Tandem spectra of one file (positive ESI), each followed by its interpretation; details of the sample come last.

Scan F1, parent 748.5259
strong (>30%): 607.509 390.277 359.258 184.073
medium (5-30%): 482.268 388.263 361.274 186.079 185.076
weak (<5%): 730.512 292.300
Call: The ion is C43H75NO7P+. Class: Glycerophospholipids. (p = 1.00). Observed at 381 s.
Peak assignments: m/z 730.512 C43H73NO6P+ loss of H2O; m/z 607.509 C41H67O3+; m/z 482.268 C25H41NO6P+; m/z 361.274 C23H37O3+; m/z 359.258 C23H35O3+; m/z 184.073 C5H15NO4P+

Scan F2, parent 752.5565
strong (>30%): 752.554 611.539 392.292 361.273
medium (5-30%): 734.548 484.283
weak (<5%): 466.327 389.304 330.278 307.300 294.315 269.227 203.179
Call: [M+H]+ of PE O-38:5, C43H78NO7P. (p = 0.99). Observed at 435 s.
Peak assignments: m/z 752.554 precursor; m/z 734.548 C43H77NO6P+ loss of H2O; m/z 611.539 C41H71O3+; m/z 484.283 C25H43NO6P+; m/z 361.273 C23H37O3+; m/z 307.300 C21H39O+; m/z 294.315 C20H40N+; m/z 269.227 C20H29+; m/z 203.179 C15H23+

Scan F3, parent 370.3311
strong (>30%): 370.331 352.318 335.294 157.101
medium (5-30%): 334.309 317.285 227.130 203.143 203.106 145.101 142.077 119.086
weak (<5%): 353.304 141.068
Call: The ion is C22H44NO3+. (p = 0.97). Observed at 85 s.
Peak assignments: m/z 370.331 precursor; m/z 353.304 C22H41O3+ loss of NH3; m/z 352.318 C22H42NO2+ loss of H2O; m/z 335.294 C22H39O2+ loss of H2O + NH3; m/z 334.309 C22H40NO+ loss of 2 H2O; m/z 317.285 C22H37O+ loss of 2 H2O + NH3; m/z 203.143 C14H19O+; m/z 157.101 C12H13+; m/z 145.101 C11H13+; m/z 119.086 C9H11+

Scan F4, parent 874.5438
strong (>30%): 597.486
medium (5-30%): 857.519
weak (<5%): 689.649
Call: PI 36:5, C45H77O13P, [M+NH4]+; phosphatidylinositol by its class-specific fragments. Observed at 299 s.
Peak assignments: m/z 857.519 C45H78O13P+ loss of NH3

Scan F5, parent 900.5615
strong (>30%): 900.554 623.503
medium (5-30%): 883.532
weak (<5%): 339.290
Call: phosphatidylinositol; PI 38:6; C47H79O13P; [M+NH4]+. Observed at 302 s.
Peak assignments: m/z 900.554 precursor; m/z 883.532 C47H80O13P+ loss of NH3; m/z 339.290 C21H39O3+

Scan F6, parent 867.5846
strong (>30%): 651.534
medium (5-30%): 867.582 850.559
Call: The ion is C46H84NaO13+. This ion alone may not settle the call. (p = 0.93). Observed at 350 s.

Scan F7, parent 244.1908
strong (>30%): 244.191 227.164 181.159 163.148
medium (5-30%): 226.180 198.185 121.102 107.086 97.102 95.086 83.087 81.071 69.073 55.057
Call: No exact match. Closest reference: Brassylic acid, O=C(O)CCCCCCCCCCCC(=O)O ([M+H]+ 245.1747), shifted by -0.9840 (+HN -O). Formula C13H25NO3, [M+H]+. Treat the relationship as a lead only. Observed at 190 s.
Peak assignments: m/z 244.191 precursor; m/z 227.164 C13H23O3+ loss of NH3; m/z 226.180 C13H24NO2+ loss of H2O; m/z 198.185 C12H24NO+ loss of CH2O2; m/z 181.159 C12H21O+ loss of CH5NO2; m/z 163.148 C12H19+ loss of CH7NO3; m/z 121.102 C9H13+; m/z 107.086 C8H11+; m/z 97.102 C7H13+; m/z 95.086 C7H11+

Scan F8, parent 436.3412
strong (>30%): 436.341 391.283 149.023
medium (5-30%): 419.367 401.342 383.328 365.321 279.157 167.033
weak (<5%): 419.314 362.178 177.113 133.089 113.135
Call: Ion C26H46NO4+, likely [M+NH4]+ of C26H42O4; structure open. Class: Benzene and substituted derivatives. (p = 0.90). Observed at 214 s.
Peak assignments: m/z 436.341 precursor; m/z 419.314 C26H43O4+ loss of NH3; m/z 391.283 C24H39O4+ loss of C2H7N; m/z 279.157 C16H23O4+; m/z 167.033 C8H7O4+; m/z 149.023 C8H5O3+

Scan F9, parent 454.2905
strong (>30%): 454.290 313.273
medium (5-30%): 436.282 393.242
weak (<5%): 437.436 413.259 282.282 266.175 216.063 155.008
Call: lysophosphatidylethanolamine; LPE 16:0; C21H44NO7P; [M+H]+. Observed at 103 s.
Peak assignments: m/z 454.290 precursor; m/z 436.282 C21H43NO6P+ loss of H2O; m/z 393.242 C19H38O6P+ loss of C2H7NO; m/z 313.273 C19H37O3+

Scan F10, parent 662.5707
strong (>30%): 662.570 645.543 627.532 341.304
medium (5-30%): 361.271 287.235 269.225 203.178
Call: [M+NH4]+ of DG 18:0_20:4, C41H72O5 (rule-based lipid annotation). Observed at 481 s.
Peak assignments: m/z 662.570 precursor; m/z 645.543 C41H73O5+ loss of NH3; m/z 627.532 C41H71O4+ loss of H2O + NH3; m/z 361.271 C23H37O3+; m/z 341.304 C21H41O3+; m/z 287.235 C20H31O+; m/z 269.225 C20H29+; m/z 203.178 C15H23+

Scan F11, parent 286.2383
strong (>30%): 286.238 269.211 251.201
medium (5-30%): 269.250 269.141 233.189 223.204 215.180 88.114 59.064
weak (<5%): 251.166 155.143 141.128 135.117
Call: Tentative composition C16H32NO3+. (p = 0.80). Observed at 1084 s.
Peak assignments: m/z 286.238 precursor; m/z 269.211 C16H29O3+ loss of NH3; m/z 251.201 C16H27O2+ loss of H2O + NH3; m/z 233.189 C16H25O+ loss of 2 H2O + NH3; m/z 223.204 C15H27O+ loss of CH5NO2; m/z 215.180 C16H23+ loss of H9NO3; m/z 155.143 C10H19O+; m/z 141.128 C9H17O+; m/z 135.117 C10H15+

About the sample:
Run type: pooled QC
Data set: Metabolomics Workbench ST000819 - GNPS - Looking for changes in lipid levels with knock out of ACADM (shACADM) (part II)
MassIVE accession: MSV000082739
